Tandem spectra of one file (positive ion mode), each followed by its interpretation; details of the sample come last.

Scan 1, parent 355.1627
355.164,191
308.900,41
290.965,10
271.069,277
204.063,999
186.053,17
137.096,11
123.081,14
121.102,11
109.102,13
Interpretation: [M+Na]+ of C18H24N2O4: Isoxaben, CCC(C)(CC)c1cc(NC(=O)c2c(OC)cccc2OC)on1. Eluted at 9.8 min.
Peak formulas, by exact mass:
  204.063: C9H11NNaO3+
  355.164: C18H24N2NaO4+ (precursor)
Possible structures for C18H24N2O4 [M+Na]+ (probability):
  0.93 Isoxaben, CCC(C)(CC)c1cc(NC(=O)c2c(OC)cccc2OC)on1
  0.07 other

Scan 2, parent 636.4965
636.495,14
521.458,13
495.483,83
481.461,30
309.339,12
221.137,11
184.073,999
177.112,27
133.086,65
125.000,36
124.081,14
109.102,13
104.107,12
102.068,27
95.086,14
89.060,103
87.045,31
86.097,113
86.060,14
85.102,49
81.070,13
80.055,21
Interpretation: Ion formula C34H71NO7P+; adduct and structure open. Eluted at 9.9 min.
Peak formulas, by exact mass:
  85.102: C6H13+
  86.097: C5H12N+
  184.073: C5H15NO4P+
  636.495: C34H71NO7P+ (precursor)

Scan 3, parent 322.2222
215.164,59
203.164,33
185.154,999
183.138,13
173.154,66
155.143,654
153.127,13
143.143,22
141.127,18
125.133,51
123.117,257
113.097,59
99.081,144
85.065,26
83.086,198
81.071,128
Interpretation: C15H32NO6+; most likely C15H28O6 as [M+NH4]+. No structure assigned. Eluted at 10.4 min.
Peak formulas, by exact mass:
  81.071: C6H9+
  83.086: C6H11+
  99.081: C6H11O+
  113.097: C7H13O+
  123.117: C9H15+
  125.133: C9H17+
  155.143: C10H19O+
  173.154: C10H21O2+
  185.154: C11H21O2+
  215.164: C12H23O3+
Possible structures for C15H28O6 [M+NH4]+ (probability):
  0.16 9-(acetyloxymethoxy)nonoxymethyl acetate, CC(=O)OCOCCCCCCCCCOCOC(C)=O
  0.84 other

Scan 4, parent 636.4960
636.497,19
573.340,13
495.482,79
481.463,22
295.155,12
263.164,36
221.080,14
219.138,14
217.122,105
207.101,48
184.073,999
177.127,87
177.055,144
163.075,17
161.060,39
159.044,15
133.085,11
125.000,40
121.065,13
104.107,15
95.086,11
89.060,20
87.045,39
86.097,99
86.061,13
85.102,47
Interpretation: Ion formula C34H71NO7P+; adduct and structure open. Eluted at 10.4 min.
Peak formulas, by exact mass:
  85.102: C6H13+
  86.097: C5H12N+
  125.000: C2H6O4P+
  177.055: C10H9O3+
  177.127: C12H17O+
  184.073: C5H15NO4P+
  217.122: C14H17O2+
  636.497: C34H71NO7P+ (precursor)

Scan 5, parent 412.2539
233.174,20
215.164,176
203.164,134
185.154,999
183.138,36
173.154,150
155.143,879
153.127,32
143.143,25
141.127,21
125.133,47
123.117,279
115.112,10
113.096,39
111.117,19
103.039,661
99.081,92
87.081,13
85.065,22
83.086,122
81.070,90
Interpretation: C18H38NO9+; most likely C18H34O9 as [M+NH4]+. No structure assigned. Eluted at 10.4 min.
Peak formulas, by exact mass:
  81.070: C6H9+
  83.086: C6H11+
  99.081: C6H11O+
  103.039: C4H7O3+
  123.117: C9H15+
  125.133: C9H17+
  155.143: C10H19O+
  173.154: C10H21O2+
  185.154: C11H21O2+
  203.164: C11H23O3+
  215.164: C12H23O3+

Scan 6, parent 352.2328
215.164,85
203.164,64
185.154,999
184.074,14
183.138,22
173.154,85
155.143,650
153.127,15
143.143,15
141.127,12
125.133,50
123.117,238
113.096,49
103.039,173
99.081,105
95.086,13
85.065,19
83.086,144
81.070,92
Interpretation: C16H34NO7+; most likely C16H30O7 as [M+NH4]+. No structure assigned. Eluted at 10.4 min.
Peak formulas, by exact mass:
  81.070: C6H9+
  83.086: C6H11+
  99.081: C6H11O+
  103.039: C4H7O3+
  113.096: C7H13O+
  123.117: C9H15+
  125.133: C9H17+
  155.143: C10H19O+
  173.154: C10H21O2+
  185.154: C11H21O2+
  203.164: C11H23O3+
  215.164: C12H23O3+

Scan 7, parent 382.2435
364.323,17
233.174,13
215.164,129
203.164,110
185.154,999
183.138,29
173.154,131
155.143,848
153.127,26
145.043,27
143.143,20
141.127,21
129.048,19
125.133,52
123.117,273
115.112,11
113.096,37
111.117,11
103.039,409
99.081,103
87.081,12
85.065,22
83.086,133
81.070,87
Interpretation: C17H36NO8+; most likely C17H32O8 as [M+NH4]+. No structure assigned. Eluted at 10.4 min.
Peak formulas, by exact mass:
  81.070: C6H9+
  83.086: C6H11+
  99.081: C6H11O+
  103.039: C4H7O3+
  123.117: C9H15+
  125.133: C9H17+
  155.143: C10H19O+
  173.154: C10H21O2+
  185.154: C11H21O2+
  203.164: C11H23O3+
  215.164: C12H23O3+

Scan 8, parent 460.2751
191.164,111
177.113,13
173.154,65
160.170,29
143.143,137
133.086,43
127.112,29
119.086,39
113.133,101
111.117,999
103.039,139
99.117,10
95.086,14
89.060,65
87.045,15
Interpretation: Ion formula C19H42NO11+; adduct and structure open. This ion alone may not settle the call. Eluted at 10.6 min.
Peak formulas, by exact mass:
  89.060: C4H9O2+
  103.039: C4H7O3+
  111.117: C8H15+
  113.133: C8H17+
  133.086: C6H13O3+
  143.143: C9H19O+
  173.154: C10H21O2+
  191.164: C10H23O3+

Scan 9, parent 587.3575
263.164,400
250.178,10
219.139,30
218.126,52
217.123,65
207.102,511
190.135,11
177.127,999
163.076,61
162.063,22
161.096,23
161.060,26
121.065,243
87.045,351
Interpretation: [M+H]+ of C34H50O8: Cc1cc(CCC(=O)OCCOCCOCCOC(=O)CCc2cc(C)c(O)c(C(C)(C)C)c2)cc(C(C)(C)C)c1O. Likely class: Benzene and substituted derivatives. Eluted at 10.7 min.
Peak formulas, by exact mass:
  87.045: C4H7O2+
  121.065: C8H9O+
  163.076: C10H11O2+
  177.127: C12H17O+ from *Cc1cc(C)c(O)c(C(C)(C)C)c1
  207.102: C12H15O3+
  217.123: C14H17O2+
Possible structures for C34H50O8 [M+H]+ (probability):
  0.92 Cc1cc(CCC(=O)OCCOCCOCCOC(=O)CCc2cc(C)c(O)c(C(C)(C)C)c2)cc(C(C)(C)C)c1O
  0.08 other

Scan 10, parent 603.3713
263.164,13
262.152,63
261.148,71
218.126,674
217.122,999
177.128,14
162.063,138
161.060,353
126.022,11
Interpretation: Unknown. Eluted at 10.7 min.

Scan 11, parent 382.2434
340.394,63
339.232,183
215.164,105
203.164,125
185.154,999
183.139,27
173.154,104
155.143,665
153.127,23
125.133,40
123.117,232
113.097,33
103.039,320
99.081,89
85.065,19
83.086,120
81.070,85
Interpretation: C17H36NO8+; most likely C17H32O8 as [M+NH4]+. No structure assigned. Eluted at 11.0 min.
Peak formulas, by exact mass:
  81.070: C6H9+
  83.086: C6H11+
  99.081: C6H11O+
  103.039: C4H7O3+
  123.117: C9H15+
  125.133: C9H17+
  155.143: C10H19O+
  173.154: C10H21O2+
  185.154: C11H21O2+
  203.164: C11H23O3+
  215.164: C12H23O3+

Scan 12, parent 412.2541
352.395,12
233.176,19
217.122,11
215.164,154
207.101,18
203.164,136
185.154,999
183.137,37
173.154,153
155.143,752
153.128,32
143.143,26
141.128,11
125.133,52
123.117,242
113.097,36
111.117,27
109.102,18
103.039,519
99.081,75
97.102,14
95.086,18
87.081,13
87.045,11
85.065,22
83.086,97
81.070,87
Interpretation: C18H38NO9+; most likely C18H34O9 as [M+NH4]+. No structure assigned. Eluted at 11.1 min.
Peak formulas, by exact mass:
  81.070: C6H9+
  83.086: C6H11+
  99.081: C6H11O+
  103.039: C4H7O3+
  123.117: C9H15+
  125.133: C9H17+
  155.143: C10H19O+
  173.154: C10H21O2+
  185.154: C11H21O2+
  203.164: C11H23O3+
  215.164: C12H23O3+

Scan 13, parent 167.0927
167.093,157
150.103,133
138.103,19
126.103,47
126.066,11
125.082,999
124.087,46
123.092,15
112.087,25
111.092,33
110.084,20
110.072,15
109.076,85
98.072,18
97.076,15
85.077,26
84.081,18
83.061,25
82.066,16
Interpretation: C7H11N4O+; most likely C7H10N4O as [M+H]+. No structure assigned. Eluted at 11.2 min.
Peak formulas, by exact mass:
  109.076: C6H9N2+ (loss of CH2N2O)
  124.087: C6H10N3+ (loss of HNCO)
  125.082: C5H9N4+ (loss of C2H2O)
  167.093: C7H11N4O+ (precursor)
Possible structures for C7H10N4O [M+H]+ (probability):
  0.06 CC(=O)Nc1nc(C)nc(C)n1 (in silico)
  0.05 CC(=O)Nc1nnc(C)c(C)n1 (in silico)
  0.04 N-[6-(methylamino)pyrimidin-4-yl]acetamide, CNc1cc(NC(C)=O)ncn1
  0.85 other

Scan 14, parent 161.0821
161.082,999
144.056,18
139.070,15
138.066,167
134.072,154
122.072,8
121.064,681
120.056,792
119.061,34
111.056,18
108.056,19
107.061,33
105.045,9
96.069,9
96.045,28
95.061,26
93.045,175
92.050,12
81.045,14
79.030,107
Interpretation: Ion formula C8H9N4+; adduct and structure open. Eluted at 11.2 min.
Peak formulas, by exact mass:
  79.030: C4H3N2+ (loss of C4H6N2)
  93.045: C5H5N2+ (loss of C3H4N2)
  107.061: C6H7N2+ (loss of C2H2N2)
  119.061: C7H7N2+ (loss of CH2N2)
  120.056: C6H6N3+ (loss of C2H3N)
  121.064: C6H7N3+•
  134.072: C7H8N3+ (loss of HCN)
  161.082: C8H9N4+ (precursor)

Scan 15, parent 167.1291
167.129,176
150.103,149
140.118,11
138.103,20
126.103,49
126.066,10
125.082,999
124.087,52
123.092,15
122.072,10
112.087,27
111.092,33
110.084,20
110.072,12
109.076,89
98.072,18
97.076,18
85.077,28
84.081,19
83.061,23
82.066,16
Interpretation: C8H15N4+; most likely C8H14N4 as [M+H]+. No structure assigned. Eluted at 11.2 min.
Peak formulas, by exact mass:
  109.076: C6H9N2+ (loss of C2H6N2)
  124.087: C6H10N3+ (loss of C2H5N)
  125.082: C5H9N4+ (loss of C3H6)
  126.103: C6H12N3+ (loss of C2H3N)
  150.103: C8H12N3+ (loss of NH3)
  167.129: C8H15N4+ (precursor)

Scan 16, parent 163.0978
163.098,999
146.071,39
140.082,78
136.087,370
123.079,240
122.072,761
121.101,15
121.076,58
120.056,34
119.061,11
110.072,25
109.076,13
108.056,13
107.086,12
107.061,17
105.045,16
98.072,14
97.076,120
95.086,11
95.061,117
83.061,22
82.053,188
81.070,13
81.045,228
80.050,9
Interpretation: Ion formula C8H11N4+; adduct and structure open. Eluted at 11.4 min.
Peak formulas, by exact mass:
  81.045: C4H5N2+ (loss of C4H6N2)
  95.061: C5H7N2+ (loss of C3H4N2)
  97.076: C5H9N2+ (loss of C3H2N2)
  120.056: C6H6N3+ (loss of C2H5N)
  121.076: C7H9N2+ (loss of CH2N2)
  122.072: C6H8N3+ (loss of C2H3N)
  123.079: C6H9N3+•
  136.087: C7H10N3+ (loss of HCN)
  146.071: C8H8N3+ (loss of NH3)
  163.098: C8H11N4+ (precursor)

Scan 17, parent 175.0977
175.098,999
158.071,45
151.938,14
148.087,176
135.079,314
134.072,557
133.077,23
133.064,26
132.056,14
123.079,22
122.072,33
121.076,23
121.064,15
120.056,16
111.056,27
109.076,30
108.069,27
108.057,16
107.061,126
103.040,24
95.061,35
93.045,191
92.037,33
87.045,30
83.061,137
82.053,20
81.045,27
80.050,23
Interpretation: Ion formula C9H11N4+; adduct and structure open. Eluted at 11.4 min.
Peak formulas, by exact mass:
  80.050: C5H6N+ (loss of C4H5N3)
  81.045: C4H5N2+ (loss of C5H6N2)
  83.061: C4H7N2+ (loss of C5H4N2)
  93.045: C5H5N2+ (loss of C4H6N2)
  95.061: C5H7N2+ (loss of C4H4N2)
  107.061: C6H7N2+ (loss of C3H4N2)
  109.076: C6H9N2+ (loss of C3H2N2)
  121.076: C7H9N2+ (loss of C2H2N2)
  122.072: C6H8N3+ (loss of C3H3N)
  133.077: C8H9N2+ (loss of CH2N2)
  134.072: C7H8N3+ (loss of C2H3N)
  135.079: C7H9N3+•
  148.087: C8H10N3+ (loss of HCN)
  158.071: C9H8N3+ (loss of NH3)
  175.098: C9H11N4+ (precursor)

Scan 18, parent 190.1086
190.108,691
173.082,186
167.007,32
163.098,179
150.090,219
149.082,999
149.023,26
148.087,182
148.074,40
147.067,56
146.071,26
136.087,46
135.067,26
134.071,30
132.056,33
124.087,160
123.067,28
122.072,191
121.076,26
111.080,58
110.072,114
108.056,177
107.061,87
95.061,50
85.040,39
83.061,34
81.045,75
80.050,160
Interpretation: Ion formula C9H12N5+; adduct and structure open. Eluted at 11.4 min.
Peak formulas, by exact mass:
  80.050: C5H6N+
  81.045: C4H5N2+
  95.061: C5H7N2+ (loss of C4H5N3)
  107.061: C6H7N2+ (loss of C3H5N3)
  108.056: C5H6N3+ (loss of C4H6N2)
  110.072: C5H8N3+ (loss of C4H4N2)
  122.072: C6H8N3+ (loss of C3H4N2)
  124.087: C6H10N3+ (loss of C3H2N2)
  136.087: C7H10N3+ (loss of C2H2N2)
  147.067: C7H7N4+ (loss of C2H5N)
  148.087: C8H10N3+ (loss of CH2N2)
  149.082: C7H9N4+ (loss of C2H3N)
  150.090: C7H10N4+•
  163.098: C8H11N4+ (loss of HCN)
  173.082: C9H9N4+ (loss of NH3)
  190.108: C9H12N5+ (precursor)

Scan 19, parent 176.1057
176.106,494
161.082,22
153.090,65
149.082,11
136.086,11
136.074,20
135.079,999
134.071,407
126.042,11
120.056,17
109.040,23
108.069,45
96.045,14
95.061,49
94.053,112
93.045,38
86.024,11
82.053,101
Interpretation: Unknown. Eluted at 11.5 min.

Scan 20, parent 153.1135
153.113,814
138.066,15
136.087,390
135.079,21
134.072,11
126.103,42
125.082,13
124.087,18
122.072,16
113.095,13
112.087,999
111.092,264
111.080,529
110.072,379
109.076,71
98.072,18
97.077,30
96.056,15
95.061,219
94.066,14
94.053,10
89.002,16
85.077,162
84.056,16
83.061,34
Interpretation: Ion formula C7H13N4+; adduct and structure open. Eluted at 11.5 min.
Peak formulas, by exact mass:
  85.077: C4H9N2+ (loss of C3H4N2)
  95.061: C5H7N2+ (loss of C2H6N2)
  109.076: C6H9N2+ (loss of CH4N2)
  110.072: C5H8N3+ (loss of C2H5N)
  111.092: C6H11N2+ (loss of CH2N2)
  112.087: C5H10N3+ (loss of C2H3N)
  126.103: C6H12N3+ (loss of HCN)
  136.087: C7H10N3+ (loss of NH3)
  153.113: C7H13N4+ (precursor)

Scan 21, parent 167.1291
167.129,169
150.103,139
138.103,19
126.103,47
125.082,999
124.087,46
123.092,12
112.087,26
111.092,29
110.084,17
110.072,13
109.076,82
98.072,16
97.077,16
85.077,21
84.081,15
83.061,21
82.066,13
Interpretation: C8H15N4+; most likely C8H14N4 as [M+H]+. No structure assigned. Eluted at 11.6 min.
Peak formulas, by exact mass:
  109.076: C6H9N2+ (loss of C2H6N2)
  124.087: C6H10N3+ (loss of C2H5N)
  125.082: C5H9N4+ (loss of C3H6)
  126.103: C6H12N3+ (loss of C2H3N)
  150.103: C8H12N3+ (loss of NH3)
  167.129: C8H15N4+ (precursor)

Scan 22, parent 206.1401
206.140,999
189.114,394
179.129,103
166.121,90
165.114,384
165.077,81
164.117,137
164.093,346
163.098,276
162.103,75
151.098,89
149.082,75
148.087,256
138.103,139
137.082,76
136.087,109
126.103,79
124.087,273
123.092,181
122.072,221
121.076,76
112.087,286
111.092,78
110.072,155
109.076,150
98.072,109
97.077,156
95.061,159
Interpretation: Ion formula C10H16N5+; adduct and structure open. Eluted at 11.6 min.
Peak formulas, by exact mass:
  95.061: C5H7N2+
  97.077: C5H9N2+
  98.072: C4H8N3+
  109.076: C6H9N2+ (loss of C4H7N3)
  110.072: C5H8N3+ (loss of C5H8N2)
  111.092: C6H11N2+ (loss of C4H5N3)
  112.087: C5H10N3+ (loss of C5H6N2)
  121.076: C7H9N2+ (loss of C3H7N3)
  122.072: C6H8N3+ (loss of C4H8N2)
  123.092: C7H11N2+ (loss of C3H5N3)
  124.087: C6H10N3+ (loss of C4H6N2)
  126.103: C6H12N3+ (loss of C4H4N2)
  136.087: C7H10N3+ (loss of C3H6N2)
  137.082: C6H9N4+ (loss of C4H7N)
  138.103: C7H12N3+ (loss of C3H4N2)
  148.087: C8H10N3+ (loss of C2H6N2)
  149.082: C7H9N4+ (loss of C3H7N)
  151.098: C7H11N4+ (loss of C3H5N)
  162.103: C9H12N3+ (loss of CH4N2)
  163.098: C8H11N4+ (loss of C2H5N)
  164.093: C7H10N5+ (loss of C3H6)
  165.114: C8H13N4+ (loss of C2H3N)
  166.121: C8H14N4+•
  179.129: C9H15N4+ (loss of HCN)
  189.114: C10H13N4+ (loss of NH3)
  206.140: C10H16N5+ (precursor)
